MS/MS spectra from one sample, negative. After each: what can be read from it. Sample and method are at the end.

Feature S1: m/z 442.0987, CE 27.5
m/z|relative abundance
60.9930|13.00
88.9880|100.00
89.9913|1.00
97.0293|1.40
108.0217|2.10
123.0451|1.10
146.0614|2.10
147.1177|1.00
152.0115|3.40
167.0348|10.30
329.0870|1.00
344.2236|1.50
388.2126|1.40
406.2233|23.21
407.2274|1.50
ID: Best formula C18H21NO12 as [M-H]-; not identified further.
Peak assignments: m/z 167.0348 C8H7O4-; m/z 88.9880 C2HO4-; m/z 60.9930 CHO3-

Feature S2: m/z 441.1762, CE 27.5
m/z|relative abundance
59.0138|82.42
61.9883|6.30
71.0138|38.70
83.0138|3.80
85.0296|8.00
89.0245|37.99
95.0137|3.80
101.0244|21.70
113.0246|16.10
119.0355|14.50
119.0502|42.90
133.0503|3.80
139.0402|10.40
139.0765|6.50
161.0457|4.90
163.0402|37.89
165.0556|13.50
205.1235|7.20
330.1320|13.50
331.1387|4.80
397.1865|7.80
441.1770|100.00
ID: Ion C21H29O10-, likely [M-H]- of C21H30O10; structure open. Likely class: Prenol lipids. (p = 0.95).
Peak assignments: m/z 441.1770 precursor; m/z 397.1865 C20H29O8-; m/z 330.1320 C15H22O8-•; m/z 205.1235 C13H17O2-; m/z 165.0556 C9H9O3-; m/z 163.0402 C9H7O3-; m/z 161.0457 C6H9O5-; m/z 139.0765 C8H11O2-; m/z 139.0402 C7H7O3-; m/z 133.0503 C5H9O4-; m/z 119.0502 C8H7O-; m/z 119.0355 C4H7O4-; m/z 113.0246 C5H5O3-; m/z 101.0244 C4H5O3-; m/z 95.0137 C5H3O2-; m/z 89.0245 C3H5O3-; m/z 85.0296 C4H5O2-; m/z 83.0138 C4H3O2-; m/z 71.0138 C3H3O2-; m/z 59.0138 C2H3O2-
Ranked candidates for C21H30O10 [M-H]-: CC(C=CC1(O)C(C)=CC(=O)CC1(C)COC1OC(CO)C(O)C(O)C1O)=CC(=O)O, p=0.45; CC(C=CC1(O)C(COC2OC(CO)C(O)C(O)C2O)=CC(=O)CC1(C)C)=CC(=O)O, p=0.11; not listed, p=0.44

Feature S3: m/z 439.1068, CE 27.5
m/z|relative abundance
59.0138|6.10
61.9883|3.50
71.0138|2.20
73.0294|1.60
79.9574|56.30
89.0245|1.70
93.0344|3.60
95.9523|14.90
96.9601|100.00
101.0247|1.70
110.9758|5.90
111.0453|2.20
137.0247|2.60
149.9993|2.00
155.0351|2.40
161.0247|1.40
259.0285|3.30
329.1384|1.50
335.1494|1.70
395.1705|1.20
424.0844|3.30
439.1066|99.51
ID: Ion C20H23O9S-, likely [M-H]- of C20H24O9S; structure open. (p = 0.91).
Peak assignments: m/z 439.1066 precursor; m/z 110.9758 CH3O4S-; m/z 96.9601 HO4S-; m/z 59.0138 C2H3O2-
Ranked candidates for C20H24O9S [M-H]-: COc1cc(CC2COC(c3ccc(O)c(OC)c3)C2COS(=O)(=O)O)ccc1O (in silico), p=0.13; COc1cc(C2c3cc(O)c(OC)cc3CC(CO)C2COS(=O)(=O)O)ccc1O, p=0.05; not listed, p=0.82

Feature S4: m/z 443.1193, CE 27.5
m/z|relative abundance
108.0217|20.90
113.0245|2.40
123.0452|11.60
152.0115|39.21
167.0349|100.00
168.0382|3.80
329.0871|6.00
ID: Ion C19H23O12-, likely [M-H]- of C19H24O12; structure open. (p = 0.73).
Peak assignments: m/z 329.0871 C14H17O9-; m/z 167.0349 C8H7O4-; m/z 152.0115 C7H4O4-•; m/z 123.0452 C7H7O2-; m/z 108.0217 C6H4O2-•

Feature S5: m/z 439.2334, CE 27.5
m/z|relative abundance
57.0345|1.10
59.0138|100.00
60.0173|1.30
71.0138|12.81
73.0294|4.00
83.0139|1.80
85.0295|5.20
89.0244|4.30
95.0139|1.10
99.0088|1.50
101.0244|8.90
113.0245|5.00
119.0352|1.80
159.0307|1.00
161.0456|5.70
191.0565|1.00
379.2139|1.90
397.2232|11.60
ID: Ion C23H35O8-, likely [M-H]- of C23H36O8; structure open. Likely class: Prenol lipids. (p = 0.97).
Peak assignments: m/z 397.2232 C21H33O7-; m/z 161.0456 C6H9O5-; m/z 113.0245 C5H5O3-; m/z 101.0244 C4H5O3-; m/z 89.0244 C3H5O3-; m/z 85.0295 C4H5O2-; m/z 73.0294 C3H5O2-; m/z 71.0138 C3H3O2-; m/z 59.0138 C2H3O2-

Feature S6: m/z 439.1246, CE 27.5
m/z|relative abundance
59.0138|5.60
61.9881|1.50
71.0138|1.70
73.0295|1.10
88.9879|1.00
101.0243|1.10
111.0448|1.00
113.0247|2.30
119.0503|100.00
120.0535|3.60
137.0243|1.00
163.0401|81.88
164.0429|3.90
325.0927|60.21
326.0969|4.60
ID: Ion C20H23O11-, likely [M-H]- of C20H24O11; structure open. (p = 0.92).
Peak assignments: m/z 325.0927 C15H17O8-; m/z 163.0401 C9H7O3-; m/z 119.0503 C8H7O-; m/z 59.0138 C2H3O2-

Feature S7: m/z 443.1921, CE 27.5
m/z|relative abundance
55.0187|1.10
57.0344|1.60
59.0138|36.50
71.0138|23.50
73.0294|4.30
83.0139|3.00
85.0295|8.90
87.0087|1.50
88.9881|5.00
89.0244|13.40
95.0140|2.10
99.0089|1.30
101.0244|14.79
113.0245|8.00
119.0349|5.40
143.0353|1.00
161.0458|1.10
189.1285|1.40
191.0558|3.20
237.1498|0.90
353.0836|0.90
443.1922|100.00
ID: Ion C21H31O10-, likely [M-H]- of C21H32O10; structure open. Likely class: Prenol lipids. (p = 0.98).
Peak assignments: m/z 443.1922 precursor; m/z 191.0558 C7H11O6-; m/z 119.0349 C4H7O4-; m/z 113.0245 C5H5O3-; m/z 101.0244 C4H5O3-; m/z 95.0140 C5H3O2-; m/z 89.0244 C3H5O3-; m/z 88.9881 C2HO4-; m/z 87.0087 C3H3O3-; m/z 85.0295 C4H5O2-; m/z 83.0139 C4H3O2-; m/z 73.0294 C3H5O2-; m/z 71.0138 C3H3O2-; m/z 59.0138 C2H3O2-; m/z 57.0344 C3H5O-
Ranked candidates for C21H32O10 [M-H]-: dihydrophaseic acid 4-O-glucoside, CC(C=CC1(O)C2(C)COC1(C)CC(OC1OC(CO)C(O)C(O)C1O)C2)=CC(=O)O, p=0.16; not listed, p=0.84

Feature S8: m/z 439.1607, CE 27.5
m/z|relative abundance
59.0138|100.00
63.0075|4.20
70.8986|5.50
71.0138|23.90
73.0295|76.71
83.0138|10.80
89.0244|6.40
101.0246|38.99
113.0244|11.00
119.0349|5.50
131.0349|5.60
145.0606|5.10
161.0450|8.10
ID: Best ion formula, uncertain: C21H27O10-. (p = 0.86).
Peak assignments: m/z 161.0450 C6H9O5-; m/z 131.0349 C5H7O4-; m/z 119.0349 C4H7O4-; m/z 113.0244 C5H5O3-; m/z 101.0246 C4H5O3-; m/z 89.0244 C3H5O3-; m/z 83.0138 C4H3O2-; m/z 73.0295 C3H5O2-; m/z 71.0138 C3H3O2-; m/z 59.0138 C2H3O2-

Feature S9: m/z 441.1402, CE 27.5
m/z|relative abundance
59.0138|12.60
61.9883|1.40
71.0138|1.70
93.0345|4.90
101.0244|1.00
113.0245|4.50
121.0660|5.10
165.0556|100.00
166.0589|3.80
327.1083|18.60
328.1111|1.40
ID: Composition C20H25O11-; not identified further. (p = 0.99).
Peak assignments: m/z 327.1083 C15H19O8-; m/z 165.0556 C9H9O3-; m/z 121.0660 C8H9O-; m/z 113.0245 C5H5O3-; m/z 93.0345 C6H5O-; m/z 59.0138 C2H3O2-

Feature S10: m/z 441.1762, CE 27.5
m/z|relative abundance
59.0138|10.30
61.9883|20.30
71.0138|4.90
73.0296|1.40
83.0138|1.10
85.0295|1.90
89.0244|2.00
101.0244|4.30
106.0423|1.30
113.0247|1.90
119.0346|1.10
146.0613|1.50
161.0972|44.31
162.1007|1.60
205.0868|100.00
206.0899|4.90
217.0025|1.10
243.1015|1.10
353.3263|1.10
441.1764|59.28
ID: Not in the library, but it fragments like Regaloside A (O=C(C=Cc1ccc(O)cc1)OCC(O)COC1OC(CO)C(O)C(O)C1O) offset by +42.0470 = +C3H6. Ion C21H29O10-, neutral C21H30O10. The link is tentative.
Peak assignments: m/z 441.1764 precursor; m/z 205.0868 C12H13O3-; m/z 161.0972 C11H13O-; m/z 113.0247 C5H5O3-; m/z 101.0244 C4H5O3-; m/z 89.0244 C3H5O3-; m/z 85.0295 C4H5O2-; m/z 83.0138 C4H3O2-; m/z 73.0296 C3H5O2-; m/z 71.0138 C3H3O2-; m/z 59.0138 C2H3O2-

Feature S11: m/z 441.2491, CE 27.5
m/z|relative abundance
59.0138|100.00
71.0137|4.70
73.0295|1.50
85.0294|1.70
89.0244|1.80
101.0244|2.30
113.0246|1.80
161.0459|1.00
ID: Ion C23H37O8-, likely [M-H]- of C23H38O8; structure open. (p = 0.93).
Peak assignments: m/z 71.0137 C3H3O2-; m/z 59.0138 C2H3O2-

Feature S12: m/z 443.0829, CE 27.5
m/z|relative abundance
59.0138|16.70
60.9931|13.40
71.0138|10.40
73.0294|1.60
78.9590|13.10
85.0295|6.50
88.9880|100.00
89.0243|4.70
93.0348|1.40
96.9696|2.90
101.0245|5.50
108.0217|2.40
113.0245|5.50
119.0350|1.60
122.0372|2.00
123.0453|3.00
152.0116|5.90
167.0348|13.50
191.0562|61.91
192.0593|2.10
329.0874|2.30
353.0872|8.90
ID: Best ion formula, uncertain: C18H19O13-. (p = 0.63).
Peak assignments: m/z 353.0872 C16H17O9-; m/z 191.0562 C7H11O6-; m/z 167.0348 C8H7O4-; m/z 113.0245 C5H5O3-; m/z 101.0245 C4H5O3-; m/z 89.0243 C3H5O3-; m/z 88.9880 C2HO4-; m/z 85.0295 C4H5O2-; m/z 71.0138 C3H3O2-; m/z 60.9931 CHO3-; m/z 59.0138 C2H3O2-

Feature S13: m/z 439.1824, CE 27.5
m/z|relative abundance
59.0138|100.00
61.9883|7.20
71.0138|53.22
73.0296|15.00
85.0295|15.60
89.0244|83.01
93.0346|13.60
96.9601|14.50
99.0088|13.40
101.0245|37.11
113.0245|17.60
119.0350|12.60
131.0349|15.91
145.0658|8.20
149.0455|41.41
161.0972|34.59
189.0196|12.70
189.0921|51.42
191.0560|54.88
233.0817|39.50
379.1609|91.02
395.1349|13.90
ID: Composition C18H31O12-; not identified further. (p = 0.99).
Peak assignments: m/z 379.1609 C16H27O10-; m/z 233.0817 C13H13O4-; m/z 191.0560 C7H11O6-; m/z 189.0921 C12H13O2-; m/z 161.0972 C11H13O-; m/z 149.0455 C5H9O5-; m/z 145.0658 C10H9O-; m/z 131.0349 C5H7O4-; m/z 119.0350 C4H7O4-; m/z 113.0245 C5H5O3-; m/z 101.0245 C4H5O3-; m/z 99.0088 C4H3O3-; m/z 93.0346 C6H5O-; m/z 89.0244 C3H5O3-; m/z 85.0295 C4H5O2-; m/z 73.0296 C3H5O2-; m/z 71.0138 C3H3O2-; m/z 59.0138 C2H3O2-

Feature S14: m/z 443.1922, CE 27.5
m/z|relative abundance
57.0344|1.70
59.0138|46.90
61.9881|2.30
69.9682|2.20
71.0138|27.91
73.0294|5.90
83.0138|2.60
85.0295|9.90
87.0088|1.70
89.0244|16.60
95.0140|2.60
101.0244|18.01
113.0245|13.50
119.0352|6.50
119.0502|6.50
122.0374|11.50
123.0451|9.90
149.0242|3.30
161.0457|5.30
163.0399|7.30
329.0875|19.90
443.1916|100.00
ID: Ion C21H31O10-, likely [M-H]- of C21H32O10; structure open. Likely class: Prenol lipids. (p = 0.94).
Peak assignments: m/z 443.1916 precursor; m/z 329.0875 C14H17O9-; m/z 163.0399 C9H7O3-; m/z 161.0457 C6H9O5-; m/z 149.0242 C8H5O3-; m/z 123.0451 C7H7O2-; m/z 122.0374 C7H6O2-•; m/z 119.0502 C8H7O-; m/z 119.0352 C4H7O4-; m/z 113.0245 C5H5O3-; m/z 101.0244 C4H5O3-; m/z 95.0140 C5H3O2-; m/z 89.0244 C3H5O3-; m/z 85.0295 C4H5O2-; m/z 83.0138 C4H3O2-; m/z 73.0294 C3H5O2-; m/z 71.0138 C3H3O2-; m/z 59.0138 C2H3O2-
Ranked candidates for C21H32O10 [M-H]-: dihydrophaseic acid 4-O-glucoside, CC(C=CC1(O)C2(C)COC1(C)CC(OC1OC(CO)C(O)C(O)C1O)C2)=CC(=O)O, p=0.15; not listed, p=0.85

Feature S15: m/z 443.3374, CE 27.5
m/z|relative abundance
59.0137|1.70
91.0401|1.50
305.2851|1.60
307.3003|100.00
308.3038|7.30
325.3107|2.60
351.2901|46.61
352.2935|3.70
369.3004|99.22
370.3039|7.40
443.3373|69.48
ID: Composition C25H47O6-; not identified further. (p = 1.00).
Peak assignments: m/z 443.3373 precursor; m/z 369.3004 C22H41O4-; m/z 351.2901 C22H39O3-; m/z 307.3003 C21H39O-

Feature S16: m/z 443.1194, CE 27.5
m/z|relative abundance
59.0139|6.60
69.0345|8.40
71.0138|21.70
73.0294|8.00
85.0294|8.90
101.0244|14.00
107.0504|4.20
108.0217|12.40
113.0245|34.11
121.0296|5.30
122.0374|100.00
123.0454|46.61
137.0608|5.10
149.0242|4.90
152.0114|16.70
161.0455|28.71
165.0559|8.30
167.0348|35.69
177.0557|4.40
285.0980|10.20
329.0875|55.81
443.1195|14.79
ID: Ion C19H23O12-, likely [M-H]- of C19H24O12; structure open. (p = 0.79).
Peak assignments: m/z 443.1195 precursor; m/z 329.0875 C14H17O9-; m/z 285.0980 C13H17O7-; m/z 177.0557 C10H9O3-; m/z 167.0348 C8H7O4-; m/z 165.0559 C9H9O3-; m/z 161.0455 C6H9O5-; m/z 152.0114 C7H4O4-•; m/z 149.0242 C8H5O3-; m/z 137.0608 C8H9O2-; m/z 123.0454 C7H7O2-; m/z 122.0374 C7H6O2-•; m/z 121.0296 C7H5O2-; m/z 113.0245 C5H5O3-; m/z 108.0217 C6H4O2-•; m/z 107.0504 C7H7O-; m/z 101.0244 C4H5O3-; m/z 85.0294 C4H5O2-; m/z 73.0294 C3H5O2-; m/z 71.0138 C3H3O2-; m/z 69.0345 C4H5O-; m/z 59.0139 C2H3O2-

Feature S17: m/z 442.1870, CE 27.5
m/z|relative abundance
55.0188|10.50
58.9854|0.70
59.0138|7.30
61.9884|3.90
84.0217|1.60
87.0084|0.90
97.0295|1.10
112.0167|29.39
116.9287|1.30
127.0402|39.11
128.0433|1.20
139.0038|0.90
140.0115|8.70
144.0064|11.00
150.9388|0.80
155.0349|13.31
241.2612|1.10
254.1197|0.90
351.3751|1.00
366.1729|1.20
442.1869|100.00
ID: Ion C24H28NO7-, likely [M-H]- of C24H29NO7; structure open. (p = 0.72).
Peak assignments: m/z 442.1869 precursor; m/z 155.0349 C7H7O4-; m/z 144.0064 C5H4O5-•; m/z 140.0115 C6H4O4-•; m/z 127.0402 C6H7O3-; m/z 112.0167 C5H4O3-•; m/z 59.0138 C2H3O2-; m/z 55.0188 C3H3O-
Ranked candidates for C24H29NO7 [M-H]-: C=C(C)COc1ccc(C(CC(=O)N2CCOCC2)c2oc(COC)cc(=O)c2O)cc1, p=0.46; not listed, p=0.54

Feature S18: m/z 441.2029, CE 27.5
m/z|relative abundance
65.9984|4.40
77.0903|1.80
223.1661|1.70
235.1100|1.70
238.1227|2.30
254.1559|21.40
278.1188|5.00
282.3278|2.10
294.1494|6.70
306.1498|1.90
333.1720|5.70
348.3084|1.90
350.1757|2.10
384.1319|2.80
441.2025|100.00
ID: Level 4: C24H30N2O6 | [M-H]-.
Peak assignments: m/z 441.2025 precursor; m/z 384.1319 C20H20N2O6-•; m/z 350.1757 C22H24NO3-; m/z 333.1720 C19H25O5-; m/z 306.1498 C20H20NO2-; m/z 294.1494 C19H20NO2-; m/z 278.1188 C18H16NO2-; m/z 254.1559 C17H20NO-; m/z 65.9984 C3NO-

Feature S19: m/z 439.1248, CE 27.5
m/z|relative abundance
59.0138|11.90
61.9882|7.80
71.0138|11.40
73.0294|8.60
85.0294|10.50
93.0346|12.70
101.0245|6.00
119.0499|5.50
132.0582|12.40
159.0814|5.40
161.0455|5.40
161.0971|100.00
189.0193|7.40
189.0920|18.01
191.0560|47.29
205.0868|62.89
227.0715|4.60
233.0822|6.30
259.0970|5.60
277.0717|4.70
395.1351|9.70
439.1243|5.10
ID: Best ion formula, uncertain: C20H23O11-. (p = 0.81).
Peak assignments: m/z 439.1243 precursor; m/z 395.1351 C19H23O9-; m/z 277.0717 C14H13O6-; m/z 259.0970 C15H15O4-; m/z 233.0822 C13H13O4-; m/z 227.0715 C14H11O3-; m/z 205.0868 C12H13O3-; m/z 191.0560 C7H11O6-; m/z 189.0920 C12H13O2-; m/z 161.0971 C11H13O-; m/z 161.0455 C6H9O5-; m/z 159.0814 C11H11O-; m/z 132.0582 C9H8O-•; m/z 119.0499 C8H7O-; m/z 101.0245 C4H5O3-; m/z 93.0346 C6H5O-; m/z 85.0294 C4H5O2-; m/z 73.0294 C3H5O2-; m/z 71.0138 C3H3O2-; m/z 59.0138 C2H3O2-

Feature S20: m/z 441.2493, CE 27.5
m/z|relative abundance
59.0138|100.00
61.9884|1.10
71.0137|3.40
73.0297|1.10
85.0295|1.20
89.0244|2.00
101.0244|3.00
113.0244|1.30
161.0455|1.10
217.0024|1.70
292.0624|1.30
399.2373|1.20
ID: Composition C23H37O8-; not identified further. (p = 0.98).
Peak assignments: m/z 59.0138 C2H3O2-

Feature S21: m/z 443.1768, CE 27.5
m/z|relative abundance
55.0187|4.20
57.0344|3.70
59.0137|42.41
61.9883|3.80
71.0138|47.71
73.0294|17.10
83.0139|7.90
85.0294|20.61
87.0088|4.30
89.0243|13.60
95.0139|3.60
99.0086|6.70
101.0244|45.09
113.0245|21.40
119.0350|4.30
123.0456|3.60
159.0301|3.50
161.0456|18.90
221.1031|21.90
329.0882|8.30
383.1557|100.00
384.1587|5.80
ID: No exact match. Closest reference: Trehalose, OCC1OC(OC2OC(CO)C(O)C(O)C2O)C(O)C(O)C1O ([M+CH3COO]- 401.1301), shifted by +42.0470 (+C3H6). Likely C15H28O11, observed as [M+CH3COO]-. The scaffold is a hypothesis.
Peak assignments: m/z 383.1557 C15H27O11-; m/z 221.1031 C9H17O6-; m/z 161.0456 C6H9O5-; m/z 119.0350 C4H7O4-; m/z 113.0245 C5H5O3-; m/z 101.0244 C4H5O3-; m/z 95.0139 C5H3O2-; m/z 89.0243 C3H5O3-; m/z 87.0088 C3H3O3-; m/z 85.0294 C4H5O2-; m/z 83.0139 C4H3O2-; m/z 73.0294 C3H5O2-; m/z 71.0138 C3H3O2-; m/z 59.0137 C2H3O2-; m/z 57.0344 C3H5O-; m/z 55.0187 C3H3O-

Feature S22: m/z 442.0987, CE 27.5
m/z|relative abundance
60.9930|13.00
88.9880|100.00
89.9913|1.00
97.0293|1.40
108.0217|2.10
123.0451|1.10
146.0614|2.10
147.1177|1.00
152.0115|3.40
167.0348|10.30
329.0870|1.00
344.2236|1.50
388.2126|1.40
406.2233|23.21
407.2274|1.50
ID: Ion C18H20NO12-; neutral C18H21NO12, RDBE 9; structure open.
Peak assignments: m/z 167.0348 C8H7O4-; m/z 88.9880 C2HO4-; m/z 60.9930 CHO3-

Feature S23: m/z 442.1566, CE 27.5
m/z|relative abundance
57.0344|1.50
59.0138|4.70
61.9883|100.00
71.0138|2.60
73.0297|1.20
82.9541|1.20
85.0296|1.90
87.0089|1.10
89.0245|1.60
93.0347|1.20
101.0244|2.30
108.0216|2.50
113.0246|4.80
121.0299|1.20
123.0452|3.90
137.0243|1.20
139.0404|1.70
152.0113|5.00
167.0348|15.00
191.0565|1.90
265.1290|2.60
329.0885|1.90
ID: Formula only (level 4): ion C16H28NO13-; adduct uncertain.
Peak assignments: m/z 167.0348 C8H7O4-; m/z 113.0246 C5H5O3-; m/z 59.0138 C2H3O2-

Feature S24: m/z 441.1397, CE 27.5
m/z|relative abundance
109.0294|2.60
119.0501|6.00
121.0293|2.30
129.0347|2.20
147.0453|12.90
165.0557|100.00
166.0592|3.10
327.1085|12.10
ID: Composition C20H25O11-; not identified further. (p = 0.99).
Peak assignments: m/z 327.1085 C15H19O8-; m/z 165.0557 C9H9O3-; m/z 147.0453 C9H7O2-; m/z 119.0501 C8H7O-

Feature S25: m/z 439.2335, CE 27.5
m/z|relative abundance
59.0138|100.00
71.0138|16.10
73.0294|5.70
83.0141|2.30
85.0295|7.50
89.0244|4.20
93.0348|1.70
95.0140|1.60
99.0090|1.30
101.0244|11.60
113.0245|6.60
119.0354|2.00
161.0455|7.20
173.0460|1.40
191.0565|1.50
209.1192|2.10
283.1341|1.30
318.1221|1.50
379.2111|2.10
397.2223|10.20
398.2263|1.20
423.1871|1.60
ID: Ion C23H35O8-, likely [M-H]- of C23H36O8; structure open. Likely class: Prenol lipids. (p = 0.96).
Peak assignments: m/z 397.2223 C21H33O7-; m/z 161.0455 C6H9O5-; m/z 113.0245 C5H5O3-; m/z 101.0244 C4H5O3-; m/z 89.0244 C3H5O3-; m/z 85.0295 C4H5O2-; m/z 73.0294 C3H5O2-; m/z 71.0138 C3H3O2-; m/z 59.0138 C2H3O2-

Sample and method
Source given for the study: Stemona japonica
MS platform: Q Exactive
Data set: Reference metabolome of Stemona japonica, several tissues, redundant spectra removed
